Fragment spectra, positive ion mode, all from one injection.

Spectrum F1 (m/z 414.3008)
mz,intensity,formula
76.038,7,C2H6NO2+
121.101,5,C9H13+
133.100,7,C10H13+
145.103,4,
147.116,5,C11H15+
158.081,11,C7H12NO3+
159.117,4,C12H15+
161.132,7,C12H17+
175.147,8,C13H19+
177.127,4,C12H17O+
201.164,13,
215.180,17,C16H23+
264.161,5,
321.257,8,C24H33+
332.222,4,C20H30NO3+
339.268,19,C24H35O+
340.272,4,
414.301,100,C26H40NO3+ (precursor)
Annotation: Composition C26H40NO3+; not identified further. Class: Steroids and steroid derivatives. Possibly formed in the source. Estimated probability 1.00. RT = 293 s

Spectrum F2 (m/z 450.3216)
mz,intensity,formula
76.039,2,
147.116,2,C11H15+
158.081,4,C7H12NO3+
161.132,3,C12H17+
175.147,3,C13H19+
177.127,2,C12H17O+
201.163,6,C15H21+
215.179,4,C16H23+
254.202,2,
321.258,5,C24H33+
339.268,12,C24H35O+
340.271,3,
414.301,100,C26H40NO3+
415.304,28,
416.307,4,
432.311,29,C26H42NO4+
433.314,8,
450.322,2,C26H44NO5+ (precursor)
Annotation: [M+H]+ of Glycoursodeoxycholic acid (C26H43NO5); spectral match. CC(CCC(=O)NCC(=O)O)C1CCC2C3C(O)CC4CC(O)CCC4(C)C3CCC12C Stereochemistry is not determined. RT = 294 s

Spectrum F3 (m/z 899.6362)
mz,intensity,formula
158.081,3,
175.149,3,
201.164,6,C15H21+
215.179,5,C16H23+
238.143,2,
321.258,6,C24H33+
339.268,14,C24H35O+
340.271,3,
414.300,100,C26H40NO3+
415.304,28,
416.306,5,
432.311,47,C26H42NO4+
433.314,13,
434.316,2,
450.322,43,C26H44NO5+
451.325,13,
899.636,12,C52H87N2O10+ (precursor)
Annotation: Composition C52H87N2O10+; not identified further. Class: Steroids and steroid derivatives. Estimated probability 1.00. RT = 294 s

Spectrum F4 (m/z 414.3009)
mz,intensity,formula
76.038,4,C2H6NO2+
119.085,4,C9H11+
133.101,6,C10H13+
135.116,4,C10H15+
147.115,4,
149.132,4,C11H17+
159.116,3,C12H15+
161.131,6,C12H17+
173.131,4,C13H17+
177.126,5,C12H17O+
187.144,4,
189.163,4,C14H21+
201.163,11,C15H21+
202.163,3,
215.179,14,C16H23+
321.257,10,C24H33+
339.268,18,C24H35O+
414.300,100,C26H40NO3+ (precursor)
Annotation: Composition C26H40NO3+; not identified further. Possibly formed in the source. Estimated probability 1.00. RT = 294 s

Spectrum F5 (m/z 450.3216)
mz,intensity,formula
147.117,2,C11H15+
149.132,2,
158.081,3,C7H12NO3+
161.132,3,C12H17+
175.149,3,C13H19+
201.164,5,C15H21+
215.179,3,C16H23+
254.203,2,
321.258,5,C24H33+
339.269,12,
340.272,3,
414.301,100,C26H40NO3+
415.304,26,
416.307,4,
432.311,29,C26H42NO4+
433.313,8,
450.320,2,C26H44NO5+ (precursor)
Annotation: Level 2: Glycoursodeoxycholic acid | C26H43NO5 | [M+H]+ | O=C(CCC(C)C1CCC2C3C(O)CC4CC(O)CCC4(C)C3CCC12C)NCC(=O)O Ambiguous: Glycohyodeoxycholic acid (CC(CCC(=O)NCC(=O)O)C1CCC2C3CC(O)C4CC(O)CCC4(C)C3CCC12C) fits too. RT = 294 s

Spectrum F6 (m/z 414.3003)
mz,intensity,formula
76.039,5,C2H6NO2+
119.086,10,C9H11+
133.101,9,C10H13+
135.118,6,
145.100,7,C11H13+
147.116,8,C11H15+
158.081,11,C7H12NO3+
159.116,5,C12H15+
161.133,9,
175.149,5,
189.165,7,
199.147,6,C15H19+
201.164,16,C15H21+
213.163,4,C16H21+
215.180,10,
321.258,11,C24H33+
339.268,22,C24H35O+
414.300,100,C26H40NO3+ (precursor)
Annotation: Composition C26H40NO3+; not identified further. Class: Steroids and steroid derivatives. Possibly formed in the source. Estimated probability 0.98. RT = 295 s

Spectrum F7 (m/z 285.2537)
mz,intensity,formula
86.096,72,C5H12N+
87.100,2,
88.111,76,C5H14N+
89.115,2,
170.153,91,C10H20NO+
171.157,7,
184.172,3,
198.149,100,C11H20NO2+
199.152,19,
201.197,6,
254.143,6,
285.255,10,C16H33N2O2+ (precursor)
Annotation: C16H33N2O2+; most likely C16H32N2O2 as [M+H]+. No structure assigned. Estimated probability 0.99. RT = 296 s

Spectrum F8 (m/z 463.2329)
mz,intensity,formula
119.085,8,C9H11+
141.018,30,C6H5O4+
147.115,25,
159.026,7,
163.074,7,C10H11O2+
191.107,50,C12H15O2+
203.105,6,C13H15O2+
205.122,43,C13H17O2+
206.126,7,
217.122,20,C14H17O2+
245.152,9,C16H21O2+
285.182,7,
287.200,100,C19H27O2+
288.206,27,
367.136,9,C18H23O8+
387.204,13,
445.221,7,C25H33O7+
463.232,42,C25H35O8+ (precursor)
Annotation: Composition C25H35O8+; not identified further. Estimated probability 0.97. RT = 301 s

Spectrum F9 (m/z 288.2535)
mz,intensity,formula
88.075,24,C4H10NO+
89.080,3,
106.086,99,C4H12NO2+
107.088,5,
227.200,23,C14H27O2+
228.206,7,
270.245,4,
286.290,5,
288.253,100,C16H34NO3+ (precursor)
Annotation: [M+H]+ of C16H33NO3: Lauryl diethanolamide, CCCCCCCCCCCC(=O)N(CCO)CCO, or an isomer much like it. Estimated probability 0.97. RT = 320 s.
Structure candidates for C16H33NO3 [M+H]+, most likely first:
  16% Lauryl diethanolamide, CCCCCCCCCCCC(=O)N(CCO)CCO
  84% something else

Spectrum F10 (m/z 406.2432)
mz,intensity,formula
93.067,6,
121.031,4,
121.101,12,C9H13+
131.085,5,C10H11+
149.132,100,C11H17+
150.136,15,
151.109,4,
167.137,5,
177.040,4,C6H9O6+
179.006,4,
209.159,9,
210.099,4,
269.172,10,C15H25O4+
329.161,4,
329.195,55,C17H29O6+
330.196,9,
349.203,4,
406.241,5,C19H36NO8+ (precursor)
Annotation: C19H36NO8+; most likely C19H32O8 as [M+NH4]+. No structure assigned. Estimated probability 0.94. RT = 322 s

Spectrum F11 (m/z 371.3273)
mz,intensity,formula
268.264,100,C17H34NO+
269.267,16,
371.326,13,C21H43N2O3+ (precursor)
Annotation: Composition C21H43N2O3+; not identified further. Estimated probability 0.99. RT = 323 s

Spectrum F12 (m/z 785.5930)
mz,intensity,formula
175.147,2,
181.122,2,
195.138,4,C12H19O2+
201.166,2,
221.156,3,
243.209,2,
247.169,2,
261.185,3,
275.200,4,
339.270,4,
357.279,100,C24H37O2+
358.283,31,
359.288,3,
375.288,16,C24H39O3+
376.296,6,
393.295,2,
Annotation: Composition C48H81O8+; not identified further. Class: Steroids and steroid derivatives. Estimated probability 1.00. RT = 327 s

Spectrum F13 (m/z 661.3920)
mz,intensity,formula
89.059,20,
111.078,9,C5H12NaO+
111.116,8,C8H15+
121.071,9,
130.087,9,
165.089,27,
167.095,15,
195.063,8,C8H12NaO4+
199.019,9,
467.348,13,
485.358,100,C29H50NaO4+
486.311,11,
486.368,63,
500.148,9,
561.404,9,
562.409,13,
617.184,8,
661.386,79,C35H58NaO10+ (precursor)
Annotation: Composition C35H58NaO10+; not identified further. Estimated probability 0.94. RT = 329 s

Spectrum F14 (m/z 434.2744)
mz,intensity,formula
93.069,11,C7H9+
95.085,14,C7H11+
107.084,13,C8H11+
109.101,8,C8H13+
121.102,24,C9H13+
135.116,13,C10H15+
149.132,13,C11H17+
177.163,100,C13H21+
178.169,19,
237.184,34,C15H25O2+
238.200,10,
249.226,8,
297.207,72,C17H29O4+
298.210,14,
357.196,9,
357.229,55,
358.237,23,
434.272,10,C21H40NO8+ (precursor)
Annotation: C21H40NO8+; most likely C21H36O8 as [M+NH4]+. No structure assigned. Estimated probability 0.96. RT = 349 s.
Structure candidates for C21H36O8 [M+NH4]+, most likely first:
  7% [7-acetyloxy-4,4-bis(3-acetyloxypropyl)heptyl] acetate, CC(=O)OCCCC(CCCOC(C)=O)(CCCOC(C)=O)CCCOC(C)=O
  5% [(2S,3S,4R)-2,3,4-triacetyloxytridecyl] acetate, CCCCCCCCCC(OC(C)=O)C(OC(C)=O)C(COC(C)=O)OC(C)=O
  88% something else

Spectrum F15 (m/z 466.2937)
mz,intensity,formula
89.058,4,
128.071,3,
137.133,4,
149.133,4,
216.061,4,C5H15NO6P+
251.232,7,
294.281,20,
295.276,5,
296.300,9,
325.274,100,C20H37O3+
326.277,26,
385.293,20,
386.292,6,
405.240,10,C20H38O6P+
406.239,7,
442.190,4,
448.280,24,C22H43NO6P+
466.294,59,C22H45NO7P+ (precursor)
Annotation: [M+H]+ of LPE 17:1, C22H44NO7P (rule-based lipid annotation). RT = 350 s

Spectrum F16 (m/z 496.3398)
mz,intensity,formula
86.096,5,C5H12N+
125.000,7,C2H6O4P+
184.073,100,C5H15NO4P+
185.074,7,
186.077,3,
494.321,2,
496.339,46,C24H51NO7P+ (precursor)
Annotation: Composition C24H51NO7P+; not identified further. Class: Glycerophospholipids. Estimated probability 1.00. RT = 352 s

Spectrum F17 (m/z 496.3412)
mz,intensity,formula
124.999,2,
184.073,100,C5H15NO4P+
185.076,5,
496.340,39,C24H51NO7P+ (precursor)
Annotation: Composition C24H51NO7P+; not identified further. Estimated probability 0.99. RT = 352 s

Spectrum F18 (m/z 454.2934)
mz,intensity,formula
155.007,4,
216.064,5,
282.277,9,C18H36NO+
313.274,100,C19H37O3+
314.278,20,
315.275,2,
393.237,11,C19H38O6P+
394.237,3,
436.281,18,C21H43NO6P+
437.285,6,
454.294,51,C21H45NO7P+ (precursor)
Annotation: lysophosphatidylethanolamine; LPE 16:0; C21H44NO7P; [M+H]+. The spectrum gives chain length, not branching or attachment site. RT = 354 s

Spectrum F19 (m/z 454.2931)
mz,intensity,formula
155.009,2,
216.062,4,C5H15NO6P+
282.280,9,
313.273,100,C19H37O3+
314.276,17,
315.279,3,
393.239,10,C19H38O6P+
394.243,2,
436.282,18,C21H43NO6P+
437.287,5,
454.293,55,C21H45NO7P+ (precursor)
Annotation: Level 3: LPE 16:0 | C21H44NO7P | [M+H]+. RT = 356 s

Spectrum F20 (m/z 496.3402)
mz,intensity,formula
86.096,2,C5H12N+
104.106,18,C5H14NO+
125.000,4,C2H6O4P+
166.062,1,
184.073,46,C5H15NO4P+
185.076,2,
258.109,1,
313.273,2,C19H37O3+
478.328,4,C24H49NO6P+
496.340,100,C24H51NO7P+ (precursor)
Annotation: [M+H]+ of LPC 16:0, C24H50NO7P (rule-based lipid annotation). RT = 358 s

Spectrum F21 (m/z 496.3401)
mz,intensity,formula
86.096,2,C5H12N+
104.106,19,C5H14NO+
105.110,1,
125.000,4,C2H6O4P+
166.063,1,
184.073,50,C5H15NO4P+
185.076,3,
258.109,1,
313.273,2,C19H37O3+
478.329,4,C24H49NO6P+
479.335,1,
496.340,100,C24H51NO7P+ (precursor)
Annotation: Level 3: LPC 16:0 | C24H50NO7P | [M+H]+. The spectrum gives chain length, not branching or attachment site. RT = 359 s

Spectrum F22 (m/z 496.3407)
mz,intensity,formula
86.096,2,C5H12N+
104.106,21,C5H14NO+
124.999,4,C2H6O4P+
184.073,52,C5H15NO4P+
185.077,3,
258.109,2,
313.272,3,C19H37O3+
478.330,4,C24H49NO6P+
479.328,1,
496.340,100,C24H51NO7P+ (precursor)
Annotation: LPC 16:0, C24H50NO7P, [M+H]+; lysophosphatidylcholine by its class-specific fragments. The spectrum gives chain length, not branching or attachment site. RT = 360 s

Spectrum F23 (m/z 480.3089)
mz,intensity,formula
118.068,5,
185.030,4,
216.061,11,
285.260,5,
308.296,19,
309.296,9,
310.310,88,C20H40NO+
311.297,5,
311.316,4,
313.270,9,
339.248,5,
339.290,100,
340.289,22,
419.253,5,C21H40O6P+
462.299,19,C23H45NO6P+
463.299,5,
465.302,9,
480.306,58,C23H47NO7P+ (precursor)
Annotation: lysophosphatidylethanolamine; LPE 18:1; C23H46NO7P; [M+H]+. RT = 362 s

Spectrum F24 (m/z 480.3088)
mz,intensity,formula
95.085,5,C7H11+
124.082,5,
133.085,9,C6H13O3+
198.056,8,
308.293,6,C20H38NO+
310.313,79,
311.310,22,
313.274,9,C19H37O3+
339.288,100,C21H39O3+
340.290,14,
341.286,8,
417.248,5,
419.245,13,
420.249,5,
431.280,5,
462.293,14,
465.299,6,
480.308,40,C23H47NO7P+ (precursor)
Annotation: Lipid: LPE 18:1 (C23H46NO7P, [M+H]+). Double-bond position and branching are not determined. RT = 364 s

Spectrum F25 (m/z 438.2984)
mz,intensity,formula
98.985,1,
135.117,1,
139.146,1,
142.028,2,
155.009,4,
198.052,3,C5H13NO5P+
266.284,33,C18H36N+
267.288,6,
284.293,8,C18H38NO+
285.299,2,
297.277,1,
364.262,4,
395.259,3,
397.272,1,
399.767,1,
420.285,8,C21H43NO5P+
421.290,1,
438.298,100,C21H45NO6P+ (precursor)
Annotation: C21H45NO6P+; most likely C21H44NO6P as [M+H]+. No structure assigned. Estimated probability 0.94. RT = 366 s

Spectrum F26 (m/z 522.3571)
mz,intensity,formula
85.097,4,
86.095,7,C5H12N+
104.106,17,
125.000,13,C2H6O4P+
177.111,4,
184.073,100,C5H15NO4P+
185.077,12,
203.179,5,C15H23+
339.284,4,
341.304,5,C21H41O3+
343.221,4,
403.259,7,C21H40O5P+
411.300,3,
443.260,3,
463.272,3,
499.179,3,
504.340,4,
522.356,88,C26H53NO7P+ (precursor)
Annotation: LPC 18:1, C26H52NO7P, [M+H]+; lysophosphatidylcholine by its class-specific fragments. Double-bond position and branching are not determined. RT = 366 s

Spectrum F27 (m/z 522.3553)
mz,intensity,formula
86.099,3,
104.107,22,C5H14NO+
119.086,3,
125.000,7,C2H6O4P+
163.150,3,
165.094,3,
184.073,77,C5H15NO4P+
185.074,5,
203.176,4,
309.181,3,C14H30O5P+
339.293,3,
341.300,4,
463.268,3,
465.258,4,
504.349,4,
505.353,4,
520.376,3,
522.356,100,C26H53NO7P+ (precursor)
Annotation: Fragments are those of a lysophosphatidylcholine. Mass fits LPC 18:1, C26H52NO7P, as [M+H]+. RT = 367 s

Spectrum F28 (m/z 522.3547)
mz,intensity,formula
86.096,5,C5H12N+
104.106,30,C5H14NO+
109.100,6,
124.998,12,
133.083,4,
184.073,75,C5H15NO4P+
203.179,25,C15H23+
204.180,3,
258.106,3,
339.285,3,
340.296,3,
341.304,4,C21H41O3+
443.266,5,
465.246,4,
504.348,4,
506.435,3,
520.334,3,
522.356,100,C26H53NO7P+ (precursor)
Annotation: [M+H]+ of LPC 18:1, C26H52NO7P (rule-based lipid annotation). RT = 368 s

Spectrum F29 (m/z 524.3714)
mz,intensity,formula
86.096,2,C5H12N+
89.060,1,
104.107,18,C5H14NO+
124.998,5,C2H6O4P+
166.065,1,
184.073,50,C5H15NO4P+
185.076,3,
258.110,1,
341.302,2,C21H41O3+
506.360,4,C26H53NO6P+
521.305,3,
522.312,2,
524.372,100,C26H55NO7P+ (precursor)
Annotation: Lipid: LPC 18:0 (C26H54NO7P, [M+H]+). RT = 392 s

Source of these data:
Sample origin: Homo sapiens
Acquired on: maXis
Preparation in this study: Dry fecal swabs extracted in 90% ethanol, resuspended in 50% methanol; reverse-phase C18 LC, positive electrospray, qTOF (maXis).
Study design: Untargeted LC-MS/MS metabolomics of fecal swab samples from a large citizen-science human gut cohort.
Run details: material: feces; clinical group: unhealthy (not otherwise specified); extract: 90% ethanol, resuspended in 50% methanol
Data set: AmericanGut3K dataset
Accession: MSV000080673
